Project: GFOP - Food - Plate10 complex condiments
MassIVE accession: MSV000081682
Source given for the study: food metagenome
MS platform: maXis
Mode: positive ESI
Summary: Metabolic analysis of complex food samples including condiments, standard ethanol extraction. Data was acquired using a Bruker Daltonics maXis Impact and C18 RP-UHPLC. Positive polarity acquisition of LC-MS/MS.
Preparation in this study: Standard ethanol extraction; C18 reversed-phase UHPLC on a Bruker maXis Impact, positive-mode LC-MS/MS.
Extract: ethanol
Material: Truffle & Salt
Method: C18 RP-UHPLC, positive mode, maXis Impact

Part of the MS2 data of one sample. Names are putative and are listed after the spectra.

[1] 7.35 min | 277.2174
79.0556:24[C6H7+] 81.0352:32 91.0550:22[C7H7+] 93.0708:35[C7H9+] 105.0700:25[C8H9+] 107.0869:29[C8H11+] 133.1016:19[C10H13+] 147.1185:19[C11H15+] 151.1120:26[C10H15O+] 277.2174:100[C18H29O2+ (precursor)]
[2] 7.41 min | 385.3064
83.0604:5[C4H7N2+] 84.0451:6[C4H6NO+] 101.0721:4[C4H9N2O+] 129.0668:12[C5H9N2O2+] 130.0510:100[C5H8NO3+] 131.0572:4 147.0759:21 256.2643:13[C16H34NO+] 257.2718:4 294.3205:3
[3] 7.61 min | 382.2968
74.0608:26[C3H8NO+] 81.0696:9[C6H9+] 95.0868:10[C7H11+] 102.0564:44[C4H8NO2+] 109.1020:9[C8H13+] 120.0665:100[C4H10NO3+] 123.1153:5 133.0989:6 263.2395:5[C18H31O+] 364.2868:10[C22H38NO3+ loss of H2O]
[4] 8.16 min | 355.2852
81.0711:18[C6H9+] 95.0861:22[C7H11+] 109.1012:14[C8H13+] 119.0863:11[C9H11+] 123.1169:11[C9H15+] 147.1183:14[C11H15+] 149.1319:12 245.2268:13[C18H29+] 263.2394:33[C18H31O+ loss of C3H8O3] 355.2830:100[C21H39O4+ (precursor)]
[5] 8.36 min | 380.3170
72.0825:80 81.0726:14 95.0870:21[C7H11+] 107.0862:10[C8H11+] 109.1026:17[C8H13+] 118.0871:100[C5H12NO2+] 119.0874:12[C9H11+] 133.1024:8[C10H13+] 263.2352:10 378.3188:12
[6] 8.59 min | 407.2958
183.1156:26 199.1136:100[C14H15O+] 237.1271:75 239.1403:18 263.1439:26[C19H19O+] 264.1519:22[C19H20O+•] 265.1599:71[C19H21O+] 281.1562:33[C19H21O2+] 389.2868:32[C28H37O+ loss of H2O] 407.2949:51[C28H39O2+ (precursor)]
[7] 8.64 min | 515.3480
81.0706:15[C6H9+] 123.1187:15[C9H15+] 133.0997:9 159.0915:11 217.0986:12[C12H13N2O2+] 235.1099:18[C12H15N2O3+] 253.1198:100[C12H17N2O4+] 254.1232:24 400.2855:14[C25H38NO3+] 513.3399:9
[8] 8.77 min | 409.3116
143.0851:11 161.1322:10 171.1165:12 173.0971:10[C12H13O+] 201.1292:12[C14H17O+] 229.1589:45[C16H21O+] 266.1671:11[C19H22O+•] 284.1798:13[C19H24O2+•] 391.3009:14[C28H39O+ loss of H2O] 409.3106:100[C28H41O2+ (precursor)]

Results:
1 (277.2174): Ion formula C18H29O2+; adduct and structure open.
2 (385.3064): Gln-C16:0, C21H40N2O4, [M+H]+, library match (level 2). SMILES CCCCCCCCCCCCCCCC(=O)NC(CCC(N)=O)C(=O)O The spectrum does not place double bonds or branches.
3 (382.2968): Ion formula C22H40NO4+; adduct and structure open.
4 (355.2852): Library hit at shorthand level: MG 18:2 | C21H38O4 | [M+H]+.
5 (380.3170): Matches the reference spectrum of FA 18:2 amide of norvaline: C23H41NO3, ion [M+H]+.
6 (407.2958): Ion formula C28H39O2+; adduct and structure open.
7 (515.3480): Ion formula probably C30H47N2O5+.
8 (409.3116): Ion formula probably C28H41O2+.
